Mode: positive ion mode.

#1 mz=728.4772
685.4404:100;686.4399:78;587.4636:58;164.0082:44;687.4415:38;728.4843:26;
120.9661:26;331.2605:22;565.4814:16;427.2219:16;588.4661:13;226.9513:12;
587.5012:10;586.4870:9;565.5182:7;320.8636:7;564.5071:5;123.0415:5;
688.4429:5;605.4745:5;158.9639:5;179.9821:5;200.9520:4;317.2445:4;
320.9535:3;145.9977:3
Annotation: No annotation. RT 645 s.

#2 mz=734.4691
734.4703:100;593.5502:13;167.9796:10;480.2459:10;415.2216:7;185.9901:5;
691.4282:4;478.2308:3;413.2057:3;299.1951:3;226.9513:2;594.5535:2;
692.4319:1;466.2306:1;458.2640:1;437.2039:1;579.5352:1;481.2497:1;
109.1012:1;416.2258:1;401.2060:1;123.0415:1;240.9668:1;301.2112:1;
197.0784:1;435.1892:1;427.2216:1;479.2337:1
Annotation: Not annotated. RT 643 s.

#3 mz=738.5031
597.4850:100 [C37H66NaO4+];164.0082:73 [C2H8NNaO4P+];575.5031:37;120.9660:31;598.4883:24;695.4620:16 [C37H69NaO8P+ loss of C2H5N];
576.5059:7;738.5034:5 [precursor];427.2211:4 [C20H37NaO6P+];696.4638:4
Annotation: Likely formula C39H74NO8P ([M+Na]+, ion C39H74NNaO8P+). Estimated probability 0.93. RT 643 s.

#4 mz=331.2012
188.0704:100 [C11H10NO2+ (*C(Cc1c[nH]c2ccccc12)C(=O)O)];205.0970:38 [C11H13N2O2+ (*NC(Cc1c[nH]c2ccccc12)C(=O)O)];159.0916:37 [C10H11N2+ tryptophan immonium];285.1958:11 [C18H25N2O+ loss of CH2O2];189.0738:6;130.0650:6 [C9H8N+ indolylmethyl (quinolinium)];
146.0598:5 [C9H8NO+];187.0864:4 [C11H11N2O+]
Annotation: C19H26N2O3, seen as [M+H]+. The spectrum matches Trp-C8:0, CCCCCCCC(=O)NC(Cc1c[nH]c2ccccc12)C(=O)O (MSI level 2). RT 369 s.

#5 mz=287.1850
269.1746:100 [C15H25O4+ loss of H2O];287.1851:78 [precursor];251.1640:68 [C15H23O3+ loss of 2 H2O];153.1273:41 [C10H17O+];135.1167:36 [C10H15+];153.0546:24 [C8H9O3+];
207.1379:17 [C13H19O2+ loss of C2H8O3];225.1484:14 [C13H21O3+ loss of C2H6O2];143.0338:14 [C6H7O4+];233.1534:13 [C15H21O2+ loss of 3 H2O];171.0651:13 [C8H11O4+];213.1484:12 [C12H21O3+ loss of C3H6O2];
127.0389:11 [C6H7O3+];270.1780:10;109.1012:9 [C8H13+];187.1479:8 [C14H19+];119.0854:7 [C9H11+];252.1674:7;
141.0545:7 [C7H9O3+];107.0854:6 [C8H11+];133.1011:6 [C10H13+];117.0545:6 [C5H9O3+];223.1692:6 [C14H23O2+ loss of CH2O2 + H2O];189.1271:6 [C13H17O+ loss of C2H10O4];
161.1324:5 [C12H17+];181.0858:5;147.1167:5 [C11H15+];227.1641:5 [C13H23O3+ loss of C2H4O2]
Annotation: Likely formula C15H26O5 ([M+H]+, ion C15H27O5+). Estimated probability 0.92. RT 381 s.

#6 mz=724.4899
583.4692:100 [C36H64NaO4+];164.0082:70 [C2H8NNaO4P+];561.4874:35;120.9660:30;584.4727:26;681.4453:12 [C36H67NaO8P+ loss of C2H5N];
562.4901:7;682.4510:5;601.4801:3;413.2064:3
Annotation: Likely formula C38H72NO8P ([M+Na]+, ion C38H72NNaO8P+). Likely class: Glycerophospholipids. Estimated probability 0.98. RT 647 s.

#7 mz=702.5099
561.4872:100 [C36H65O4+];226.9512:33;562.4906:23;659.4250:13;561.4496:7 [C35H61O5+];121.1010:7 [C9H13+];
135.1167:6 [C10H15+];162.0759:5 [C6H12NO4+];158.9640:4;237.2211:4;362.9259:4;109.1011:4;
149.1324:3
Annotation: PE 33:2, C38H72NO8P, [M+H]+; phosphatidylethanolamine by its class-specific fragments. RT 647 s.

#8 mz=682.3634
581.2423:100 [C31H30FN8O3+];637.3062:40 [C35H38FN8O3+ loss of C2H7N];123.0415:28;525.1807:24 [C27H22FN8O3+];584.2514:21 [C30H31FN9O3+ loss of C7H14];582.2455:18;
123.0804:18 [C8H11O+];638.3071:15;137.0571:8;113.0596:8 [C6H9O2+];528.1880:8 [C26H23FN9O3+];195.0991:7;
209.0779:7 [C7H9N6O2+];109.1010:7 [C8H13+];583.2476:7;121.1011:6 [C9H13+];527.1854:6;329.1574:6;
351.1779:6;237.1101:6;207.0997:6;109.0648:6 [C7H9O+];255.1205:6 [C9H15N6O3+];179.1063:5 [C11H15O2+];
585.2574:5;223.0937:5;211.0942:5;291.1931:5
Annotation: Best formula C37H44FN9O3 as [M+H]+; not identified further. RT 497 s.

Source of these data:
Sample origin: Streptomyces sp.
MS platform: Q Exactive
Study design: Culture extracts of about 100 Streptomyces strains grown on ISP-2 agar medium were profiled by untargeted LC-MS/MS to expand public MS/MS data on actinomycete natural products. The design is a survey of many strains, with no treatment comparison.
Sample metadata: extract: methanol; medium: ISP-2 agar; material: culture extract; method: C18 reversed phase, positive mode DDA, Q Exactive; time: 14 days
Project: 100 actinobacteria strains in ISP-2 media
